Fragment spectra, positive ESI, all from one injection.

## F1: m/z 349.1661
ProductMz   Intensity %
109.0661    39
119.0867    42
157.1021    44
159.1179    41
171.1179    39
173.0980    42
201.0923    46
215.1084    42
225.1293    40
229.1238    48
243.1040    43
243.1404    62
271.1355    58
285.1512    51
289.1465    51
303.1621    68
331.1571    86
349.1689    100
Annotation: Composition C19H25O6+; not identified further. (p = 1.00). Observed at 7.2 min.
Peak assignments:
  349.1689: C19H25O6+ precursor
  331.1571: C19H23O5+ loss of H2O
  303.1621: C18H23O4+ loss of CH2O2
  289.1465: C17H21O4+ loss of C2H4O2
  285.1512: C18H21O3+ loss of CH2O2 + H2O
  271.1355: C17H19O3+ loss of C2H6O3
  243.1404: C16H19O2+ loss of C3H6O4
  243.1040: C15H15O3+ loss of C4H10O3
  229.1238: C15H17O2+ loss of C4H8O4
  225.1293: C16H17O+ loss of C3H8O5
  215.1084: C14H15O2+ loss of C5H10O4
  201.0923: C13H13O2+ loss of C6H12O4
  173.0980: C12H13O+ loss of C7H12O5
  171.1179: C13H15+ loss of C6H10O6
  159.1179: C12H15+ loss of C7H10O6
  157.1021: C12H13+ loss of C7H12O6
  119.0867: C9H11+
  109.0661: C7H9O+

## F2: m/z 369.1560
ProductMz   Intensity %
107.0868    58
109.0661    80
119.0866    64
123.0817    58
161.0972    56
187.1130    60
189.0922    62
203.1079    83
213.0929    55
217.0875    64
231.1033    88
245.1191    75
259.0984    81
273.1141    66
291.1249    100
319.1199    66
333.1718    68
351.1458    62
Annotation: Likely formula C18H24O8 ([M+H]+, ion C18H25O8+). (p = 0.97). Observed at 7.2 min.
Peak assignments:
  351.1458: C18H23O7+ loss of H2O
  319.1199: C17H19O6+ loss of CH6O2
  291.1249: C16H19O5+ loss of C2H6O3
  273.1141: C16H17O4+ loss of C2H8O4
  259.0984: C15H15O4+ loss of C3H10O4
  245.1191: C15H17O3+ loss of C3H8O5
  231.1033: C14H15O3+ loss of C4H10O5
  217.0875: C13H13O3+ loss of C5H12O5
  203.1079: C13H15O2+ loss of C5H10O6
  189.0922: C12H13O2+ loss of C6H12O6
  187.1130: C13H15O+ loss of C5H10O7
  161.0972: C11H13O+
  119.0866: C9H11+
  109.0661: C7H9O+
  107.0868: C8H11+

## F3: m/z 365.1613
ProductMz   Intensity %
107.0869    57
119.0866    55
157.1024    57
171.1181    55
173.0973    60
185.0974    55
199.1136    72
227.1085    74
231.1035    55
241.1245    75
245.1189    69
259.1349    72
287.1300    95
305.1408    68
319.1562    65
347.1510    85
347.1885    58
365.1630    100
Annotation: Likely formula C19H24O7 ([M+H]+, ion C19H25O7+). (p = 0.86). Observed at 7.3 min.
Peak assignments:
  365.1630: C19H25O7+ precursor
  347.1510: C19H23O6+ loss of H2O
  319.1562: C18H23O5+ loss of CH2O2
  305.1408: C17H21O5+ loss of C2H4O2
  287.1300: C17H19O4+ loss of C2H6O3
  259.1349: C16H19O3+ loss of C3H6O4
  245.1189: C15H17O3+ loss of C4H8O4
  241.1245: C16H17O2+ loss of C3H8O5
  231.1035: C14H15O3+ loss of C5H10O4
  227.1085: C15H15O2+ loss of C4H10O5
  199.1136: C14H15O+ loss of C5H10O6
  185.0974: C13H13O+ loss of C6H12O6
  173.0973: C12H13O+ loss of C7H12O6
  171.1181: C13H15+ loss of C6H10O7
  157.1024: C12H13+
  119.0866: C9H11+
  107.0869: C8H11+

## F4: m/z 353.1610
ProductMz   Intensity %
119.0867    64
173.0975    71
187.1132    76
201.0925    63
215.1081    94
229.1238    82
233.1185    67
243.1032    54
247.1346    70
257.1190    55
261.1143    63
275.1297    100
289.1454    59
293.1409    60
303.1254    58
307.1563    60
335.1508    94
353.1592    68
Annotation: Not annotated. Observed at 7.3 min.

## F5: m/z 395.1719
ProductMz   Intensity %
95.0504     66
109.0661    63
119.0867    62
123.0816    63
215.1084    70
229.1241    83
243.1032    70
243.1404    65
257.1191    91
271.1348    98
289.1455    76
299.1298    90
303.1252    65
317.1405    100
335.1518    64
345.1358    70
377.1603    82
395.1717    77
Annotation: Likely formula C20H26O8 ([M+H]+, ion C20H27O8+). (p = 0.93). Observed at 7.3 min.
Peak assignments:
  395.1717: C20H27O8+ precursor
  345.1358: C19H21O6+ loss of CH6O2
  335.1518: C18H23O6+ loss of C2H4O2
  317.1405: C18H21O5+ loss of C2H6O3
  303.1252: C17H19O5+ loss of C3H8O3
  299.1298: C18H19O4+ loss of C2H8O4
  289.1455: C17H21O4+ loss of C3H6O4
  271.1348: C17H19O3+ loss of C3H8O5
  257.1191: C16H17O3+ loss of C4H10O5
  243.1404: C16H19O2+ loss of C4H8O6
  243.1032: C15H15O3+ loss of C5H12O5
  229.1241: C15H17O2+ loss of C5H10O6
  215.1084: C14H15O2+ loss of C6H12O6
  119.0867: C9H11+
  109.0661: C7H9O+
  95.0504: C6H7O+

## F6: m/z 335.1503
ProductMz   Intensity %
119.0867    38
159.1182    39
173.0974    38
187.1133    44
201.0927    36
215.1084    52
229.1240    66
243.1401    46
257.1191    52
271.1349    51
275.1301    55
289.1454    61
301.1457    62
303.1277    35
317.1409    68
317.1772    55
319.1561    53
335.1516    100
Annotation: Composition C18H23O6+; not identified further. (p = 0.99). Observed at 7.3 min.
Peak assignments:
  335.1516: C18H23O6+ precursor
  317.1409: C18H21O5+ loss of H2O
  289.1454: C17H21O4+ loss of CH2O2
  275.1301: C16H19O4+ loss of C2H4O2
  271.1349: C17H19O3+ loss of CH2O2 + H2O
  257.1191: C16H17O3+ loss of C2H6O3
  243.1401: C16H19O2+ loss of C2H4O4
  229.1240: C15H17O2+ loss of C3H6O4
  215.1084: C14H15O2+ loss of C4H8O4
  201.0927: C13H13O2+ loss of C5H10O4
  187.1133: C13H15O+ loss of C5H8O5
  173.0974: C12H13O+ loss of C6H10O5
  159.1182: C12H15+ loss of C6H8O6
  119.0867: C9H11+

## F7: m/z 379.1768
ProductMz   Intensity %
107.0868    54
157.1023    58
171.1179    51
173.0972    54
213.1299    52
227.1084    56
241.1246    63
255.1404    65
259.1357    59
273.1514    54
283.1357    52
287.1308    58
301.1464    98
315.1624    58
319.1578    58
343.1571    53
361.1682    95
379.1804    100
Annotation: Likely formula C20H26O7 ([M+H]+, ion C20H27O7+). (p = 0.89). Observed at 7.3 min.
Peak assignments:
  379.1804: C20H27O7+ precursor
  361.1682: C20H25O6+ loss of H2O
  343.1571: C20H23O5+ loss of 2 H2O
  319.1578: C18H23O5+ loss of C2H4O2
  315.1624: C19H23O4+ loss of CH2O2 + H2O
  301.1464: C18H21O4+ loss of C2H6O3
  287.1308: C17H19O4+ loss of C3H8O3
  283.1357: C18H19O3+ loss of C2H8O4
  273.1514: C17H21O3+ loss of C3H6O4
  259.1357: C16H19O3+ loss of C4H8O4
  255.1404: C17H19O2+ loss of C3H8O5
  241.1246: C16H17O2+ loss of C4H10O5
  227.1084: C15H15O2+ loss of C5H12O5
  213.1299: C15H17O+ loss of C5H10O6
  173.0972: C12H13O+
  171.1179: C13H15+
  157.1023: C12H13+
  107.0868: C8H11+

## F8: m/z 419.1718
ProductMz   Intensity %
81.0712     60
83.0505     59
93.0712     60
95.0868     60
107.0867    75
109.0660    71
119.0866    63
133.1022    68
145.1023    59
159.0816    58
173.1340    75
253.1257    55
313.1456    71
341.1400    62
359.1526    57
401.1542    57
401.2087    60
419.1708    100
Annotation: Composition C22H27O8+; not identified further. (p = 1.00). Observed at 7.3 min.
Peak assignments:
  419.1708: C22H27O8+ precursor
  359.1526: C20H23O6+ loss of C2H4O2
  341.1400: C20H21O5+ loss of C2H6O3
  313.1456: C19H21O4+ loss of C3H6O4
  253.1257: C17H17O2+ loss of C5H10O6
  173.1340: C13H17+
  159.0816: C11H11O+
  119.0866: C9H11+
  109.0660: C7H9O+
  107.0867: C8H11+
  95.0868: C7H11+
  93.0712: C7H9+
  83.0505: C5H7O+
  81.0712: C6H9+

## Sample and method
Listed for the study as a whole: Synechococcus, environmental samples
MS platform: Q Exactive
Run details: material: marine DOM; method: Pos mode, MS2
Study: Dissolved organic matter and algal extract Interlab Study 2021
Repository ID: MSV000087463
